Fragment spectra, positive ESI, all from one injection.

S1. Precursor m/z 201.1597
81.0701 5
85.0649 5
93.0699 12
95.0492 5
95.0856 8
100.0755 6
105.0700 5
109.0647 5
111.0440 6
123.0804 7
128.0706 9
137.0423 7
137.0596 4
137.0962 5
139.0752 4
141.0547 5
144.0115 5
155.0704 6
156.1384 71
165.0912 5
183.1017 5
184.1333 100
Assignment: C10H21N2O2+; most likely C10H20N2O2 as [M+H]+. No structure assigned. Elutes at 222 s.
Peak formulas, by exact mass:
  81.0701 C6H9+
  85.0649 C5H9O+
  93.0699 C7H9+
  95.0492 C6H7O+
  95.0856 C7H11+
  100.0755 C5H10NO+
  105.0700 C8H9+
  109.0647 C7H9O+
  123.0804 C8H11O+
  128.0706 C6H10NO2+
  137.0962 C9H13O+
  156.1384 C9H18NO+
  184.1333 C10H18NO2+

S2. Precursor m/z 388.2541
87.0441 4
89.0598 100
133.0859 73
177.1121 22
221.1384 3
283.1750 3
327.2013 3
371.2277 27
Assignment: Best structure, with high confidence: Octaethylene glycol, OCCOCCOCCOCCOCCOCCOCCOCCO (C16H34O9, [M+NH4]+). Likely class: Organooxygen compounds. Elutes at 218 s.
Chance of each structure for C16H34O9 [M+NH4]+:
  Octaethylene glycol, OCCOCCOCCOCCOCCOCCOCCOCCO, p=0.91
  none of these, p=0.09
Peak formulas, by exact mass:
  89.0598 C4H9O2+ (piece *CCOCCO)
  133.0859 C6H13O3+ (piece *CCOCCOCCO)
  177.1121 C8H17O4+ (piece *CCOCCOCCOCCO)
  371.2277 C16H35O9+

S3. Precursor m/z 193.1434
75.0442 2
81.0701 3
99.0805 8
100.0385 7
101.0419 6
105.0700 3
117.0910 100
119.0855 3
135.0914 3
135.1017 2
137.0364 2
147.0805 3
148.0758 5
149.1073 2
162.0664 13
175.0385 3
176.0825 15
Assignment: C9H21O4+; most likely C9H20O4 as [M+H]+. No structure assigned. Elutes at 199 s.
Peak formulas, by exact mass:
  99.0805 C6H11O+
  117.0910 C6H13O2+

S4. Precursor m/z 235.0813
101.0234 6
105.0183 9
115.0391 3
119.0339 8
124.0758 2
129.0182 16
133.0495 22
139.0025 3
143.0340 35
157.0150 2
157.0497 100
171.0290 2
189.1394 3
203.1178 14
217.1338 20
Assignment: C9H15O7+; most likely C9H14O7 as [M+H]+. No structure assigned. Likely class: Carboxylic acids and derivatives. Elutes at 213 s.
Chance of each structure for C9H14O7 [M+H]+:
  3-ethoxycarbonyl-3-hydroxy-5-methoxy-5-oxopentanoic acid, CCOC(=O)C(O)(CC(=O)O)CC(=O)OC, p=0.15
  Trimethyl citrate, COC(=O)CC(O)(CC(=O)OC)C(=O)OC, p=0.08
  CCOC(=O)CC(O)(CC(=O)OC)C(=O)O (in silico), p=0.05
  5-ethoxy-3-hydroxy-3-methoxycarbonyl-5-oxopentanoic acid, CCOC(=O)CC(O)(CC(=O)O)C(=O)OC (in silico), p=0.03
  none of these, p=0.69
Peak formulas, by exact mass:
  101.0234 C4H5O3+
  105.0183 C3H5O4+
  119.0339 C4H7O4+
  129.0182 C5H5O4+
  133.0495 C5H9O4+
  143.0340 C6H7O4+
  157.0497 C7H9O4+

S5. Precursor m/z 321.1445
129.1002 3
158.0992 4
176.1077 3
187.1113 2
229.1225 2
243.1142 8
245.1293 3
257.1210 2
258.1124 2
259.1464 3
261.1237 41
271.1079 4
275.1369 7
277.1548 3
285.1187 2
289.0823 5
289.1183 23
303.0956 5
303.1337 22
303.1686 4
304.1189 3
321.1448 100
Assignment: Ion formula C16H21N2O5+; adduct and structure open. Elutes at 192 s.
Peak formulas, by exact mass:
  176.1077 C11H14NO+
  187.1113 C13H15O+
  229.1225 C15H17O2+
  245.1293 C14H17N2O2+
  258.1124 C15H16NO3+
  261.1237 C14H17N2O3+
  271.1079 C15H15N2O3+
  277.1548 C15H21N2O3+
  289.1183 C15H17N2O4+
  303.1337 C16H19N2O4+
  304.1189 C16H18NO5+
  321.1448 C16H21N2O5+ (precursor)

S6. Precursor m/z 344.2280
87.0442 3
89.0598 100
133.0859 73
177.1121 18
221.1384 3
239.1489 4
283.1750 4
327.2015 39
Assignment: Best structure, with high confidence: heptaethylene glycol, OCCOCCOCCOCCOCCOCCOCCO (C14H30O8, [M+NH4]+). Likely class: Organooxygen compounds. Elutes at 200 s.
Chance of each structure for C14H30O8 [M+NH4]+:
  heptaethylene glycol, OCCOCCOCCOCCOCCOCCOCCO, p=0.96
  none of these, p=0.04
Peak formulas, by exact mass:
  89.0598 C4H9O2+ (piece *CCOCCO)
  133.0859 C6H13O3+ (piece *CCOCCOCCO)
  177.1121 C8H17O4+ (piece *CCOCCOCCOCCO)
  327.2015 C14H31O8+

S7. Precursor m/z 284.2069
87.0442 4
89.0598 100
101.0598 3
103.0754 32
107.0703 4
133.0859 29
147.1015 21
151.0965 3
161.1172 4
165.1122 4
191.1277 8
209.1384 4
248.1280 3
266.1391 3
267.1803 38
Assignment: C12H30NO6+; most likely C12H26O6 as [M+NH4]+. No structure assigned. Likely class: Organooxygen compounds. Elutes at 219 s.
Chance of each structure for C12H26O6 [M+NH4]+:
  CC(CO)OCC(C)OCCOCCOCCO (in silico), p=0.05
  CC(O)COC(C)COCCOCCOCCO (in silico), p=0.05
  COCCOCCOCCOCCOC(C)CO, p=0.03
  none of these, p=0.87
Peak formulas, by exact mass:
  87.0442 C4H7O2+
  89.0598 C4H9O2+
  103.0754 C5H11O2+
  133.0859 C6H13O3+
  147.1015 C7H15O3+
  165.1122 C7H17O4+
  191.1277 C9H19O4+
  209.1384 C9H21O5+
  267.1803 C12H27O6+

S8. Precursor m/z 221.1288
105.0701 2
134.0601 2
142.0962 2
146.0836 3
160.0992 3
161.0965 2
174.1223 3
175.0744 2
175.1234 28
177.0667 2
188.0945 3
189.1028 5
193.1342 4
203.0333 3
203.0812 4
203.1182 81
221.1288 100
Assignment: C12H17N2O2+; most likely C12H16N2O2 as [M+H]+. No structure assigned. Elutes at 190 s.
Peak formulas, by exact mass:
  175.1234 C11H15N2+
  189.1028 C11H13N2O+
  193.1342 C11H17N2O+
  203.1182 C12H15N2O+
  221.1288 C12H17N2O2+ (precursor)

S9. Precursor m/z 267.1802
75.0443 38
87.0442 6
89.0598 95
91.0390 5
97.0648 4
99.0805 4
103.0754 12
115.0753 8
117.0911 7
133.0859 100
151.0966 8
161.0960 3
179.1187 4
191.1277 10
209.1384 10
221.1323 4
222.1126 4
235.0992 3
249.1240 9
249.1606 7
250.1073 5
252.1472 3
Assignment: C12H27O6+; most likely C12H26O6 as [M+H]+. No structure assigned. Elutes at 215 s.
Peak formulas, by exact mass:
  75.0443 C3H7O2+
  87.0442 C4H7O2+
  89.0598 C4H9O2+
  91.0390 C3H7O3+
  103.0754 C5H11O2+
  115.0753 C6H11O2+
  117.0911 C6H13O2+
  133.0859 C6H13O3+
  151.0966 C6H15O4+
  191.1277 C9H19O4+
  209.1384 C9H21O5+

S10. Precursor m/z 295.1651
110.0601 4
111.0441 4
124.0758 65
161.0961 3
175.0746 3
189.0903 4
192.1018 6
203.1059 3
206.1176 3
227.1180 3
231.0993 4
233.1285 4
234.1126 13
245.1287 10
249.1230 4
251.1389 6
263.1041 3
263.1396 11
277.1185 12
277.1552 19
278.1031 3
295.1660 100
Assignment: Tentative composition C15H23N2O4+. Elutes at 204 s.
Peak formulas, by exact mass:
  110.0601 C6H8NO+
  111.0441 C6H7O2+
  124.0758 C7H10NO+
  161.0961 C11H13O+
  175.0746 C11H11O2+
  189.0903 C12H13O2+
  192.1018 C11H14NO2+
  203.1059 C13H15O2+
  206.1176 C12H16NO2+
  227.1180 C14H15N2O+
  233.1285 C13H17N2O2+
  234.1126 C13H16NO3+
  245.1287 C14H17N2O2+
  249.1230 C13H17N2O3+
  251.1389 C13H19N2O3+
  263.1396 C14H19N2O3+
  277.1552 C15H21N2O3+
  295.1660 C15H23N2O4+ (precursor)

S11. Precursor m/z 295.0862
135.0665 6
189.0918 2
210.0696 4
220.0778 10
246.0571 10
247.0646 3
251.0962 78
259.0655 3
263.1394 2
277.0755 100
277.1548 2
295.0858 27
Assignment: C12H15N4O3S+; most likely C12H14N4O3S as [M+H]+. No structure assigned. Elutes at 220 s.
Peak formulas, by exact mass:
  135.0665 C6H7N4+
  220.0778 C10H12N4S+•
  251.0962 C11H15N4OS+
  277.0755 C12H13N4O2S+
  295.0858 C12H15N4O3S+ (precursor)

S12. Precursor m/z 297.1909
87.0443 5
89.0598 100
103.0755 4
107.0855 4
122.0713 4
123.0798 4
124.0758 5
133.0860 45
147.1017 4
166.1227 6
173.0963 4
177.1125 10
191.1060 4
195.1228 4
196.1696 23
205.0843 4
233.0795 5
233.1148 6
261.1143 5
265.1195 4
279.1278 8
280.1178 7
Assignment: C13H29O7+; most likely C13H28O7 as [M+H]+. No structure assigned. Likely class: Organooxygen compounds. Elutes at 210 s.
Peak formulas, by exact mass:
  87.0443 C4H7O2+
  89.0598 C4H9O2+
  103.0755 C5H11O2+
  107.0855 C8H11+
  123.0798 C8H11O+
  133.0860 C6H13O3+
  147.1017 C7H15O3+
  177.1125 C8H17O4+
  195.1228 C8H19O5+

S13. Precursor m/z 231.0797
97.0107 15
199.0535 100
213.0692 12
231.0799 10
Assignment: C9H15N2O3S+; most likely C9H14N2O3S as [M+H]+. No structure assigned. Elutes at 217 s.
Peak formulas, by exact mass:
  97.0107 C5H5S+
  199.0535 C8H11N2O2S+
  213.0692 C9H13N2O2S+
  231.0799 C9H15N2O3S+ (precursor)

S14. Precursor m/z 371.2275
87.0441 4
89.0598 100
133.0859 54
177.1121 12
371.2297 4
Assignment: Ion formula C16H35O9+; adduct and structure open. Elutes at 218 s.
Peak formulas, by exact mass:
  87.0441 C4H7O2+
  89.0598 C4H9O2+
  133.0859 C6H13O3+
  177.1121 C8H17O4+
  371.2297 C16H35O9+ (precursor)

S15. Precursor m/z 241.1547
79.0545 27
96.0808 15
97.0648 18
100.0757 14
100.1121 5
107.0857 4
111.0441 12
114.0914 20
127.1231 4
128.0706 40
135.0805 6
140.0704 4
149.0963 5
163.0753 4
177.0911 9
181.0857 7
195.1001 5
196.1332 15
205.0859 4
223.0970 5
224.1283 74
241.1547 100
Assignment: Ion formula C12H21N2O3+; adduct and structure open. Elutes at 203 s.
Peak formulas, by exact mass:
  79.0545 C6H7+
  96.0808 C6H10N+
  97.0648 C6H9O+
  100.0757 C5H10NO+
  100.1121 C6H14N+
  107.0857 C8H11+
  111.0441 C6H7O2+
  114.0914 C6H12NO+
  127.1231 C7H15N2+
  128.0706 C6H10NO2+
  135.0805 C9H11O+
  140.0704 C7H10NO2+
  149.0963 C10H13O+
  163.0753 C10H11O2+
  177.0911 C11H13O2+
  181.0857 C10H13O3+
  196.1332 C11H18NO2+
  224.1283 C12H18NO3+
  241.1547 C12H21N2O3+ (precursor)

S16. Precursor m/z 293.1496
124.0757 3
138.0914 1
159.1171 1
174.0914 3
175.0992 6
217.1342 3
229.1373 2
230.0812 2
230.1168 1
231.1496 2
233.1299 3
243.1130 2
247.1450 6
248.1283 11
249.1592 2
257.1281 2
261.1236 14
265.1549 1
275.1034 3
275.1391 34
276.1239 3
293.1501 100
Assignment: C15H21N2O4+; most likely C15H20N2O4 as [M+H]+. No structure assigned. Elutes at 214 s.
Chance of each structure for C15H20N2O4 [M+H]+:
  Bripiodionen, CC(C)C1OC(=C2C(=O)C(CC(N)=O)N=C2O)C=CC1C, p=0.06
  Epiderstatin, CC1CC(C)C(O)=NC1=CC(=O)CC1CC(=O)N=C(O)C1, p=0.05
  none of these, p=0.89
Peak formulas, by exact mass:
  124.0757 C7H10NO+
  159.1171 C12H15+
  174.0914 C11H12NO+
  175.0992 C11H13NO+•
  217.1342 C13H17N2O+
  230.0812 C13H12NO3+
  231.1496 C14H19N2O+
  243.1130 C14H15N2O2+
  247.1450 C14H19N2O2+
  248.1283 C14H18NO3+
  249.1592 C14H21N2O2+
  257.1281 C15H17N2O2+
  261.1236 C14H17N2O3+
  265.1549 C14H21N2O3+
  275.1391 C15H19N2O3+
  276.1239 C15H18NO4+
  293.1501 C15H21N2O4+ (precursor)

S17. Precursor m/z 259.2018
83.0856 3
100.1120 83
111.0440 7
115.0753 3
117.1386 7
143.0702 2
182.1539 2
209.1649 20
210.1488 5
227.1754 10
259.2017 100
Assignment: C13H27N2O3+; most likely C13H26N2O3 as [M+H]+. No structure assigned. Elutes at 193 s.
Chance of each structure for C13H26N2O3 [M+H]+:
  methyl 6-(6-aminohexylamino)-6-oxohexanoate, COC(=O)CCCCC(=O)NCCCCCCN, p=0.45
  7-(6-aminohexylamino)-7-oxoheptanoic acid, NCCCCCCNC(=O)CCCCCC(=O)O, p=0.18
  none of these, p=0.37
Peak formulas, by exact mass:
  83.0856 C6H11+
  100.1120 C6H14N+
  111.0440 C6H7O2+
  117.1386 C6H17N2+
  209.1649 C12H21N2O+
  210.1488 C12H20NO2+
  227.1754 C12H23N2O2+
  259.2017 C13H27N2O3+ (precursor)

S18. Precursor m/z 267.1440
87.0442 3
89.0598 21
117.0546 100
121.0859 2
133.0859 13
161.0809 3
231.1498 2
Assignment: Ion formula C11H23O7+; adduct and structure open. Elutes at 203 s.
Peak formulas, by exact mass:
  89.0598 C4H9O2+
  117.0546 C5H9O3+
  133.0859 C6H13O3+

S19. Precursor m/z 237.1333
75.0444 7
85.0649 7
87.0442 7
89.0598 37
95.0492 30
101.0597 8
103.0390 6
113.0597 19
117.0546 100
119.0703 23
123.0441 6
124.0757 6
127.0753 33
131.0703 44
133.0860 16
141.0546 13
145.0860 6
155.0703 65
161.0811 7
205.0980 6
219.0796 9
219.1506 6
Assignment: C10H21O6+; most likely C10H20O6 as [M+H]+. No structure assigned. Elutes at 214 s.
Peak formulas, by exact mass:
  75.0444 C3H7O2+
  85.0649 C5H9O+
  87.0442 C4H7O2+
  89.0598 C4H9O2+
  95.0492 C6H7O+
  101.0597 C5H9O2+
  103.0390 C4H7O3+
  113.0597 C6H9O2+
  117.0546 C5H9O3+
  119.0703 C5H11O3+
  123.0441 C7H7O2+
  127.0753 C7H11O2+
  131.0703 C6H11O3+
  133.0860 C6H13O3+
  141.0546 C7H9O3+
  145.0860 C7H13O3+
  155.0703 C8H11O3+
  161.0811 C7H13O4+

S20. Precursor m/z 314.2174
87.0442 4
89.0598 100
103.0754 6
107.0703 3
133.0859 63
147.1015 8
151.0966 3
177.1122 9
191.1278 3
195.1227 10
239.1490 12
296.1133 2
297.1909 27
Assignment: C13H32NO7+; most likely C13H28O7 as [M+NH4]+. No structure assigned. Elutes at 207 s.
Chance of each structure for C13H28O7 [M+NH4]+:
  hexaethylene glycol monomethyl ether, COCCOCCOCCOCCOCCOCCO, p=0.30
  OCCCOCCOCCOCCOCCOCCO, p=0.25
  CC(O)COCCOCCOCCOCCOCCO, p=0.07
  none of these, p=0.38
Peak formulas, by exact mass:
  87.0442 C4H7O2+
  89.0598 C4H9O2+
  103.0754 C5H11O2+
  133.0859 C6H13O3+
  147.1015 C7H15O3+
  195.1227 C8H19O5+
  239.1490 C10H23O6+
  297.1909 C13H29O7+

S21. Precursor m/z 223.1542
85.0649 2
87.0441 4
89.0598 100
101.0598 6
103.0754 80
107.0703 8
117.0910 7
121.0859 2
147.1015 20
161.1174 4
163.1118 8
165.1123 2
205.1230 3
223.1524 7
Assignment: Ion formula C10H23O5+; adduct and structure open. Likely class: Organooxygen compounds. Elutes at 196 s.
Peak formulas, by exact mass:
  87.0441 C4H7O2+
  89.0598 C4H9O2+
  101.0598 C5H9O2+
  103.0754 C5H11O2+
  107.0703 C4H11O3+
  117.0910 C6H13O2+
  147.1015 C7H15O3+
  223.1524 C10H23O5+ (precursor)

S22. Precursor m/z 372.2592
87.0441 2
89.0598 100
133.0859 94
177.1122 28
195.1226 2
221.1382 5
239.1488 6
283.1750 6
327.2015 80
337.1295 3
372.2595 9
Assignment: C16H38NO8+; most likely C16H34O8 as [M+NH4]+. No structure assigned. Elutes at 199 s.
Chance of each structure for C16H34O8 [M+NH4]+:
  CCOCCOCCOCCOCCOCCOCCOCCO, p=0.20
  none of these, p=0.80
Peak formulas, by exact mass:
  89.0598 C4H9O2+
  133.0859 C6H13O3+
  177.1122 C8H17O4+
  239.1488 C10H23O6+
  283.1750 C12H27O7+
  327.2015 C14H31O8+
  372.2595 C16H38NO8+ (precursor)

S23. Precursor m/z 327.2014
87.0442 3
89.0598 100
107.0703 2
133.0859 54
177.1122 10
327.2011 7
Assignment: Ion formula C14H31O8+; adduct and structure open. Elutes at 196 s.
Peak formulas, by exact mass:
  89.0598 C4H9O2+
  133.0859 C6H13O3+
  177.1122 C8H17O4+
  327.2011 C14H31O8+ (precursor)

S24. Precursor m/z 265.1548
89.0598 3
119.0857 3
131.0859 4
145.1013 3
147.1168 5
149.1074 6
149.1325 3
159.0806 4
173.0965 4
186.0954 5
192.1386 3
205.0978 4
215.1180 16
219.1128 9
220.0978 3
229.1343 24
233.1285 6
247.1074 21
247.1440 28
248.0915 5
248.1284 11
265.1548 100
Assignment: Ion formula C14H21N2O3+; adduct and structure open. Elutes at 216 s.
Peak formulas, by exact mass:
  119.0857 C9H11+
  131.0859 C10H11+
  145.1013 C11H13+
  147.1168 C11H15+
  149.1074 C9H13N2+
  149.1325 C11H17+
  159.0806 C11H11O+
  173.0965 C12H13O+
  192.1386 C12H18NO+
  205.0978 C11H13N2O2+
  215.1180 C13H15N2O+
  219.1128 C12H15N2O2+
  220.0978 C12H14NO3+
  229.1343 C14H17N2O+
  233.1285 C13H17N2O2+
  247.1440 C14H19N2O2+
  248.1284 C14H18NO3+
  265.1548 C14H21N2O3+ (precursor)

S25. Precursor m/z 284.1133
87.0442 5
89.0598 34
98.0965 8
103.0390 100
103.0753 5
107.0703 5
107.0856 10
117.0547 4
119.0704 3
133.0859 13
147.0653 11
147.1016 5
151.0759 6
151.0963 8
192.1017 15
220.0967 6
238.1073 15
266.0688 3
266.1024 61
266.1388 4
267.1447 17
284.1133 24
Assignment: C13H18NO6+; most likely C13H17NO6 as [M+H]+. No structure assigned. Elutes at 191 s.
Peak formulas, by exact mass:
  87.0442 C4H7O2+
  89.0598 C4H9O2+
  98.0965 C6H12N+
  103.0390 C4H7O3+
  103.0753 C5H11O2+
  107.0703 C4H11O3+
  107.0856 C8H11+
  117.0547 C5H9O3+
  133.0859 C6H13O3+
  147.0653 C6H11O4+
  147.1016 C7H15O3+
  151.0759 C9H11O2+
  192.1017 C11H14NO2+
  220.0967 C12H14NO3+
  238.1073 C12H16NO4+
  266.1024 C13H16NO5+
  284.1133 C13H18NO6+ (precursor)

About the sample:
Source given for the study: environmental samples
Mass spectrometer: Q Exactive
Extract: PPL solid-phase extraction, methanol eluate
Setting: dark incubation experiment
Material: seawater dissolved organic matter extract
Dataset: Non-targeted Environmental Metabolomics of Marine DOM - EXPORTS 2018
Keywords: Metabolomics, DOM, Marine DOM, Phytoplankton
